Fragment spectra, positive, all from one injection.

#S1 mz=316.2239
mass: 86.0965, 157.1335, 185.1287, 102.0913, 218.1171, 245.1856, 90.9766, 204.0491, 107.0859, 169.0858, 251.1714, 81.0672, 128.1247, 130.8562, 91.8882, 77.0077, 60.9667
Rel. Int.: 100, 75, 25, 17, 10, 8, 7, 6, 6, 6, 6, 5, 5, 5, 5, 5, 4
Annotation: Ion C15H30N3O4+, likely [M+H]+ of C15H29N3O4; structure open. Confidence 0.91. RT = 2.6 min.
Fragment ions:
- 245.1856: C12H25N2O3+ (C3H5NO lost)
- 185.1287: C9H17N2O2+ (C6H13NO2 lost)
- 169.0858: C9H13O3+ (C6H17N3O lost)
- 157.1335: C8H17N2O+ (C7H13NO3 lost)
- 107.0859: C8H11+
- 102.0913: C5H12NO+
- 86.0965: C5H12N+

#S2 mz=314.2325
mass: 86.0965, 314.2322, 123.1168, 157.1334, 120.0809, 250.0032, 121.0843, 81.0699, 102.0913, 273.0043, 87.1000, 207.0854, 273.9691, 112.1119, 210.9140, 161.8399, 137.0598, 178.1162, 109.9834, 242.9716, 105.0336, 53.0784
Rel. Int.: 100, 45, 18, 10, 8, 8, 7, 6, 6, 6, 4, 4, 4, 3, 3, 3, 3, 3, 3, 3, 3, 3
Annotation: Composition C17H32NO4+; not identified further. Confidence 0.96. RT = 2.7 min.
Fragment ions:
- 314.2322: precursor
- 123.1168: C9H15+ (C8H17NO4 lost)
- 120.0809: C8H10N+ (C9H22O4 lost)
- 102.0913: C5H12NO+
- 86.0965: C5H12N+
- 81.0699: C6H9+

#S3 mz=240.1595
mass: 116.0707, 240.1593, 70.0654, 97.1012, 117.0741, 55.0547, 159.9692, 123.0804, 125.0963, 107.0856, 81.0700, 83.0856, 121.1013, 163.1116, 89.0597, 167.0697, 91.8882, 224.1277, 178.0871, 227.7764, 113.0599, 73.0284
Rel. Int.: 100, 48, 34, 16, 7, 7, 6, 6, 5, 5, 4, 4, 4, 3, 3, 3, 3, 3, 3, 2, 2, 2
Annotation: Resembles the [M+H-H2O]+ spectrum of 3-hydroxylauroyl proline (CCCCCCCCCC(O)CC(=O)N1CCCC1C(=O)O, m/z 296.2220); the precursor differs by -C4H8. That gives C13H22NO3+. The link is tentative. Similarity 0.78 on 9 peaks. RT = 2.8 min.
Fragment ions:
- 240.1593: precursor
- 125.0963: C8H13O+ (C5H9NO2 lost)
- 121.1013: C9H13+ (C4H9NO3 lost)
- 116.0707: C5H10NO2+ (C8H12O lost)
- 107.0856: C8H11+ (C5H11NO3 lost)
- 97.1012: C7H13+ (C6H9NO3 lost)
- 83.0856: C6H11+ (C7H11NO3 lost)
- 81.0700: C6H9+ (C7H13NO3 lost)
- 70.0654: C4H8N+ (C9H14O3 lost)
- 55.0547: C4H7+ (C9H15NO3 lost)

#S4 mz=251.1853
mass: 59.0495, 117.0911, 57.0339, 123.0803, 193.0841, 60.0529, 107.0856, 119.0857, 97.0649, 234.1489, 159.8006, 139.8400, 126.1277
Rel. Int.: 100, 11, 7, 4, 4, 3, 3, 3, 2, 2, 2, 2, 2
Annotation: Ion C12H27O5+, likely [M+H]+ of C12H26O5; structure open. Likely class: Organooxygen compounds. Confidence 0.95. RT = 2.8 min.
Fragment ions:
- 117.0911: C6H13O2+ (C6H14O3 lost)
- 59.0495: C3H7O+ (C9H20O4 lost)
- 57.0339: C3H5O+ (C9H22O4 lost)
Structure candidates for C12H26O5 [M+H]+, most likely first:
- 0.52 Tetrapropylene glycol, CC(O)COC(C)COC(C)COC(C)CO
- 0.05 CC(O)COC(C)COCC(C)OCC(C)O
- 0.05 1-[2-[2-(2-hydroxypropoxy)propoxy]propoxy]propan-2-ol, CC(O)COCC(C)OCC(C)OCC(C)O
- 0.05 CC(O)COCC(C)OC(C)COCC(C)O
- 0.33 other

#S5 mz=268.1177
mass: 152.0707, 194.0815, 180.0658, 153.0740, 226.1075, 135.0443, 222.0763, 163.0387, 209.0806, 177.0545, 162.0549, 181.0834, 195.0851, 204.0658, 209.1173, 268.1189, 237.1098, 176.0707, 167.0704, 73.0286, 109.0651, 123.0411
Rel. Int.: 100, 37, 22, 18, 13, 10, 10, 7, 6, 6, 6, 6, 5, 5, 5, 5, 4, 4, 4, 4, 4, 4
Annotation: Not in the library, but it fragments like N-Acetyl-3-hydroxy-L-tyrosine (CC(=O)NC(Cc1ccc(O)c(O)c1)C(=O)O) offset by +28.0313 = +C2H4. So [M+H]+ of C13H17NO5. Treat the relationship as a lead only. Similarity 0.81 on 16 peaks. RT = 2.6 min.
Fragment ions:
- 268.1189: precursor
- 226.1075: C11H16NO4+ (C2H2O lost)
- 222.0763: C11H12NO4+ (C2H6O lost)
- 209.0806: C11H13O4+ (C2H5NO lost)
- 204.0658: C11H10NO3+ (C2H8O2 lost)
- 194.0815: C10H12NO3+ (C3H6O2 lost)
- 180.0658: C9H10NO3+ (C4H8O2 lost)
- 176.0707: C10H10NO2+ (C3H8O3 lost)
- 167.0704: C9H11O3+ (C4H7NO2 lost)
- 163.0387: C9H7O3+ (C4H11NO2 lost)
- 162.0549: C9H8NO2+ (C4H10O3 lost)
- 152.0707: C8H10NO2+ (C5H8O3 lost)
- 135.0443: C8H7O2+ (C5H11NO3 lost)
- 109.0651: C7H9O+ (C6H9NO4 lost)

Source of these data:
Sample origin: Homo sapiens
Mass spectrometer: Q Exactive
Study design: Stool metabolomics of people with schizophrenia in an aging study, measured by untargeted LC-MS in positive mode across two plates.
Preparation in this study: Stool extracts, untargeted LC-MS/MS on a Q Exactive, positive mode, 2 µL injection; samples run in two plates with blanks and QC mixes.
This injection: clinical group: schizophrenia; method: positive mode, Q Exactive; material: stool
Study: Schizophrenia and aging study
